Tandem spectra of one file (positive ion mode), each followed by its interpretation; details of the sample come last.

{"title": "S1", "precMz": 380.2537, "z": "1+", "mzs": [380.2538,74.0608,56.0504,74.0972,251.1024,307.1634,100.1123,306.1807,324.1918,251.1388,233.0920,72.0451,100.0757,59.0612], "intensities": [100,50,48,31,21,20,15,14,12,12,9,9,7,6], "assignment": ["C20H34N3O4+ (precursor)","C3H8NO+","C3H6N+","C4H12N+","C12H15N2O4+ (C8H19N lost)","","C6H14N+","","C16H26N3O4+ (*NCC(O)COc1ccc(NC(=O)N(CC)CC)cc1C(C)=O)","C13H19N2O3+ (*Oc1ccc(NC(=O)N(CC)CC)cc1C(C)=O)","","C3H6NO+","C5H10NO+ (*C(=O)N(CC)CC)","C2H7N2+"]}
Annotation: C20H33N3O4, seen as [M+H]+; assigned to Celiprolol, CCN(CC)C(=O)Nc1ccc(OCC(O)CNC(C)(C)C)c(C(C)=O)c1. (p = 0.92). Retention 272 s.
Candidates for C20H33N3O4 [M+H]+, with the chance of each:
- Celiprolol, CCN(CC)C(=O)Nc1ccc(OCC(O)CNC(C)(C)C)c(C(C)=O)c1: 92%
- none of these: 8%

{"title": "S2", "precMz": 131.1180, "z": "1+", "mzs": [57.0707,85.1017,58.0660,131.1180,72.0815,53.0030,103.0867,74.0971,86.1052,75.0557,86.0973], "intensities": [100,96,39,32,23,22,21,15,8,8,5], "assignment": ["C4H9+ (C2H6N2O lost)","","C3H8N+ (C3H7NO lost)","C6H15N2O+ (precursor)","C4H10N+ (C2H5NO lost)","C3HO+ (C3H14N2 lost)","C4H11N2O+ (C2H4 lost)","C4H12N+ (C2H3NO lost)","","C2H7N2O+ (C4H8 lost)","C5H12N+ (CH3NO lost)"]}
Annotation: Ion C6H15N2O+, likely [M+H]+ of C6H14N2O; structure open. (p = 0.93). Retention 410 s.
Candidates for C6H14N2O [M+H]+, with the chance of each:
- N-butyl-N-ethylnitrous amide, CCCCN(CC)N=O: 31%
- none of these: 69%

{"title": "S3", "precMz": 464.2902, "z": "1+", "mzs": [464.2903,145.1011,105.0702,191.1055,272.1633,100.1124,96.0813,117.0702,121.0649,185.1070,59.0612,59.0499,91.0547,119.0857], "intensities": [100,27,13,9,9,9,8,8,7,6,5,5,5,4], "assignment": ["C28H38N3O3+ (precursor)","C11H13+","C8H9+","C10H13N3O+•","","","C6H10N+","C9H9+","C8H9O+","C12H13N2+","","","C7H7+","C9H11+"]}
Annotation: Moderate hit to Bilastine, CCOCCn1c(C2CCN(CCc3ccc(C(C)(C)C(=O)O)cc3)CC2)nc2ccccc21; C28H37N3O3 as [M+H]+. The formula is firmer than the structure. Retention 397 s.

{"title": "S4", "precMz": 142.1590, "z": "1+", "mzs": [142.1590,58.0660,55.0551], "intensities": [100,29,4], "assignment": ["C9H20N+ (precursor)","C3H8N+ (C6H12 lost)","C4H7+ (C5H13N lost)"]}
Annotation: Ion formula C9H20N+; adduct and structure open. (p = 0.99). Retention 404 s.

{"title": "S5", "precMz": 154.1227, "z": "1+", "mzs": [154.1225,95.0860,67.0550,114.0915,109.1014,55.0551,72.9378,93.0702,130.0167,98.9845,114.1280,69.0704,81.0704,113.9639], "intensities": [100,17,11,7,5,3,3,3,3,3,3,3,3,2], "assignment": ["C9H16NO+ (precursor)","C7H11+ (C2H5NO lost)","C5H7+ (C4H9NO lost)","C6H12NO+ (C3H4 lost)","C8H13+ (CH3NO lost)","C4H7+ (C5H9NO lost)","","C7H9+ (C2H7NO lost)","","","","C5H9+ (C4H7NO lost)","C6H9+ (C3H7NO lost)",""]}
Annotation: Ion formula C9H16NO+; adduct and structure open. (p = 0.97). Retention 338 s.

{"title": "S6", "precMz": 156.1747, "z": "1+", "mzs": [126.1278,95.0496,95.0859,140.1434,141.0004,58.0660,70.0659,53.0395,105.0450,141.1516,125.0026,55.0551,97.0649,57.0707], "intensities": [100,64,50,39,23,22,20,18,18,16,16,14,12,11], "assignment": ["C8H16N+ (C2H6 lost)","","","C9H18N+ (CH4 lost)","","C3H8N+ (C7H14 lost)","C4H8N+ (C6H14 lost)","C4H5+ (C6H17N lost)","","","","C4H7+ (C6H15N lost)","","C4H9+ (C6H13N lost)"]}
Annotation: Ion formula C10H22N+; adduct and structure open. (p = 0.98). Retention 317 s.

{"title": "S7", "precMz": 282.1909, "z": "1+", "mzs": [103.0393,89.0602,147.1014,145.1220,59.0500,265.1652,163.0961,103.0758,57.0708,87.0446,55.0551,59.0612,69.0706,81.0704], "intensities": [100,91,75,69,63,43,41,39,39,33,32,28,21,14], "assignment": ["C4H7O3+ (C8H21NO3 lost)","C4H9O2+ (C8H19NO4 lost)","C7H15O3+ (C5H13NO3 lost)","C8H17O2+ (C4H11NO4 lost)","C3H7O+","C12H25O6+ (NH3 lost)","C7H15O4+ (C5H13NO2 lost)","C5H11O2+ (C7H17NO4 lost)","C4H9+","C4H7O2+ (C8H21NO4 lost)","C4H7+","","C5H9+","C6H9+"]}
Annotation: Ion C12H28NO6+, likely [M+NH4]+ of C12H24O6; structure open. Likely class: Carboxylic acids and derivatives. (p = 0.94). Retention 383 s.
Candidates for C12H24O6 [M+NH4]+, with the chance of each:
- 2-[2-[2-(2-butoxyethoxy)ethoxy]ethoxy]acetic acid, CCCCOCCOCCOCCOCC(=O)O: 51%
- none of these: 49%

{"title": "S8", "precMz": 112.1124, "z": "1+", "mzs": [58.0660,112.1123,83.0609,70.0658], "intensities": [100,23,6,4], "assignment": ["C3H8N+ (C4H6 lost)","C7H14N+ (precursor)","","C4H8N+ (C3H6 lost)"]}
Annotation: Ion formula C7H14N+; adduct and structure open. (p = 0.91). Retention 293 s.
Candidates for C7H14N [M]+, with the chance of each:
- 1,1-dimethyl-3,6-dihydro-2H-pyridin-1-ium, C[N+]1(C)CC=CCC1: 41%
- C=CC1CC[N+]1(C)C (in silico): 3%
- none of these: 56%

{"title": "S9", "precMz": 156.1747, "z": "1+", "mzs": [126.1278,95.0496,95.0860,140.1434,141.0004,58.0660,125.0027,70.0659,141.1516,53.0395,105.0450,97.0080,55.0551,100.1124], "intensities": [100,59,43,30,19,18,16,16,15,15,15,14,12,11], "assignment": ["C8H16N+ (C2H6 lost)","","","C9H18N+ (CH4 lost)","","C3H8N+ (C7H14 lost)","","C4H8N+ (C6H14 lost)","","C4H5+ (C6H17N lost)","","","C4H7+ (C6H15N lost)","C6H14N+ (C4H8 lost)"]}
Annotation: Ion formula C10H22N+; adduct and structure open. (p = 0.98). Retention 288 s.

{"title": "S10", "precMz": 279.1588, "z": "1+", "mzs": [149.0232,58.0660,57.0708,121.0649,260.2003,150.0264,121.0286,100.1123,65.0394], "intensities": [100,84,12,9,9,7,7,4,4], "assignment": ["C8H5O3+ (C8H18O lost)","","C4H9+","C8H9O+ (C8H14O3 lost)","","","C7H5O2+ (C9H18O2 lost)","","C5H5+"]}
Annotation: Ion C16H23O4+, likely [M+H]+ of C16H22O4; structure open. Likely class: Benzene and substituted derivatives. (p = 1.00). Retention 300 s.
Candidates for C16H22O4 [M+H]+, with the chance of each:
- Dibutyl phthalate, CCCCOC(=O)c1ccccc1C(=O)OCCCC: 29%
- Diisobutyl phthalate, CC(C)COC(=O)c1ccccc1C(=O)OCC(C)C: 15%
- Octyl hydrogen phthalate, CCCCCCCCOC(=O)c1ccccc1C(=O)O: 4%
- MEHP, CCCCC(CC)COC(=O)c1ccccc1C(=O)O: 3%
- none of these: 49%

{"title": "S11", "precMz": 652.4108, "z": "1+", "mzs": [89.0602,652.4113,133.0860,635.3851,87.0446,177.1121,636.3879], "intensities": [100,72,39,20,15,8,6], "assignment": ["C4H9O2+","C28H62NO15+ (precursor)","C6H13O3+","C28H59O15+ (NH3 lost)","C4H7O2+","C8H17O4+",""]}
Annotation: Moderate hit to HO-PEG14-OH, OCCOCCOCCOCCOCCOCCOCCOCCOCCOCCOCCOCCOCCOCCO; C28H58O15 as [M+NH4]+. The formula is firmer than the structure. Retention 301 s.

{"title": "S12", "precMz": 142.1591, "z": "1+", "mzs": [142.1591,58.0660,55.0552], "intensities": [100,29,4], "assignment": ["C9H20N+ (precursor)","C3H8N+ (C6H12 lost)","C4H7+ (C5H13N lost)"]}
Annotation: Ion formula C9H20N+; adduct and structure open. (p = 1.00). Retention 432 s.
Candidates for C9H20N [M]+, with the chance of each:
- 1,1-dimethyl-2-propylpyrrolidin-1-ium, CCCC1CCC[N+]1(C)C: 16%
- 1,1,2,2,3-pentamethylpyrrolidin-1-ium, CC1CC[N+](C)(C)C1(C)C: 7%
- 1,1,3,5-tetramethylpiperidin-1-ium, CC1CC(C)C[N+](C)(C)C1: 7%
- none of these: 70%

{"title": "S13", "precMz": 354.0715, "z": "1+", "mzs": [354.0714,126.0551,138.0549,110.0603,170.0269,53.0395,185.0522,80.0501,156.0654,100.1124,108.0445,321.0923,140.0166,59.0612], "intensities": [100,49,39,36,33,19,14,11,11,8,7,5,4,4], "assignment": ["C15H14F2N3O3S+ (precursor)","C6H8NO2+","C7H8NO2+","C6H8NO+","C7H8NO2S+ (C8H6F2N2O lost)","C4H5+","","","","","C6H6NO+","C15H13F2N3O3+•","",""]}
Annotation: Tentative: 4'-O-Demethyl pantoprazole sulfide (C15H13F2N3O3S, [M+H]+), COc1c(CSc2nc3ccc(OC(F)F)cc3[nH]2)[nH]ccc1=O, or a close isomer. Retention 374 s.

{"title": "S14", "precMz": 326.2325, "z": "1+", "mzs": [116.1073,326.2323,74.0608,56.0504,72.0816,98.9845,98.0968,91.0549,100.1124,107.0495,105.0701], "intensities": [100,56,40,26,13,11,9,7,6,6,5], "assignment": ["C6H14NO+ (*CC(O)CNC(C)C)","C18H32NO4+ (precursor)","C3H8NO+","C3H6N+","C4H10N+ (*CNC(C)C)","","C6H12N+","C7H7+ benzyl/tropylium","","C7H7O+ hydroxybenzyl","C8H9+"]}
Annotation: Putatively Bisoprolol (C18H31NO4, [M+H]+): CC(C)NCC(O)COc1ccc(COCCOC(C)C)cc1 Stereochemistry is not determined. Retention 306 s.

{"title": "S15", "precMz": 183.0782, "z": "1+", "mzs": [98.9846,113.9639,127.0156,131.9742,72.9378,56.9431,142.1592,159.9686,55.0552,67.0550,95.0860,90.9482,155.0468,81.0704], "intensities": [100,35,28,27,20,20,14,12,8,8,7,7,6,6], "assignment": ["H4O4P+ (C6H12 lost)","","C2H8O4P+ (C4H8 lost)","","","","","","C4H7+ (C2H9O4P lost)","C5H7+ (CH9O4P lost)","","","C4H12O4P+ (C2H4 lost)","C6H9+ (H7O4P lost)"]}
Annotation: C6H15O4P, seen as [M+H]+; assigned to Triethyl phosphate, CCOP(=O)(OCC)OCC. Likely class: Organic phosphoric acids and derivatives. (p = 0.92). Retention 335 s.
Candidates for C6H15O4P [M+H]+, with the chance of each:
- Triethyl phosphate, CCOP(=O)(OCC)OCC: 92%
- none of these: 8%

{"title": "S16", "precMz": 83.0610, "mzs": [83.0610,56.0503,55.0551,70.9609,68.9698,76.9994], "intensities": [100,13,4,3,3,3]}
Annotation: No annotation. Retention 408 s.

{"title": "S17", "precMz": 377.2140, "z": "1+", "mzs": [177.0883,207.0986,163.0726,100.1125,283.1502,269.1346,239.1253,55.0299,69.0454,301.1616,59.0610,178.0915,91.0546,345.1891], "intensities": [100,87,54,40,33,22,16,16,13,10,9,5,5,5], "assignment": ["","","","C6H14N+","","","","C2H3N2+","C3H5N2+","C11H21N6O4+ (C3H8O2 lost)","C2H7N2+","","C7H7+","C13H25N6O5+ (CH4O lost)"]}
Annotation: C14H28N6O6, seen as [M+H]+; assigned to COCN(CO)c1nc(N(COC)COC)nc(N(COC)COC)n1. Likely class: Organonitrogen compounds. (p = 0.92). Retention 387 s.
Candidates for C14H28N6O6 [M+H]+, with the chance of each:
- COCN(CO)c1nc(N(COC)COC)nc(N(COC)COC)n1: 92%
- none of these: 8%

{"title": "S18", "precMz": 325.2270, "z": "1+", "mzs": [91.0547,86.0970,325.2270,84.0814,233.1645,92.0581,58.0660,87.1003,65.0394,98.9846,234.1684], "intensities": [100,99,35,18,17,9,7,7,5,4,4], "assignment": ["C7H7+ benzyl/tropylium","C5H12N+","C21H29N2O+ (precursor)","C5H10N+","C14H21N2O+ (C7H8 lost)","","C3H8N+","","","",""]}
Annotation: Putatively Denatonium (C21H29N2O, [M]+): CC[N+](CC)(CC(=O)Nc1c(C)cccc1C)Cc1ccccc1. Retention 402 s.

{"title": "S19", "precMz": 325.1708, "z": "1+", "mzs": [109.0451,325.1706,262.1023,116.0496,58.0660,234.0715,100.1124,115.0756,110.0486,59.0499,85.0653,247.0786,166.0652,263.1053], "intensities": [100,77,19,14,11,10,9,8,7,6,6,4,4,4], "assignment": ["C7H6F+ fluorobenzyl","C20H22FN2O+ (precursor)","C18H13FN+ (C2H9NO lost)","C8H6N+","C3H8N+ dimethyliminium","","C6H14N+","","","C3H7O+","C5H9O+","","C12H8N+ (C8H14FNO lost)",""]}
Annotation: C20H21FN2O, seen as [M+H]+; assigned to Citalopram, CN(C)CCCC1(c2ccc(F)cc2)OCc2cc(C#N)ccc21. Likely class: Benzene and substituted derivatives. (p = 0.94). Retention 384 s.
Candidates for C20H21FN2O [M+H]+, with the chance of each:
- Citalopram, CN(C)CCCC1(c2ccc(F)cc2)OCc2cc(C#N)ccc21: 94%
- none of these: 6%

{"title": "S20", "precMz": 608.3847, "z": "1+", "mzs": [89.0602,133.0859,608.3847,87.0446,591.3589,177.1121], "intensities": [100,36,34,13,10,6], "assignment": ["C4H9O2+","C6H13O3+","C26H58NO14+ (precursor)","C4H7O2+","","C8H17O4+"]}
Annotation: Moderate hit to HO-PEG13-OH, C(COCCOCCOCCOCCOCCOCCOCCOCCOCCO)OCCOCCOCCO; C26H54O14 as [M+NH4]+. The formula is firmer than the structure. Retention 284 s.

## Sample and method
Species named by the depositors: Water
Method: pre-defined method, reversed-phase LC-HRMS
Material: river water passive sampler extract
Tags: Network
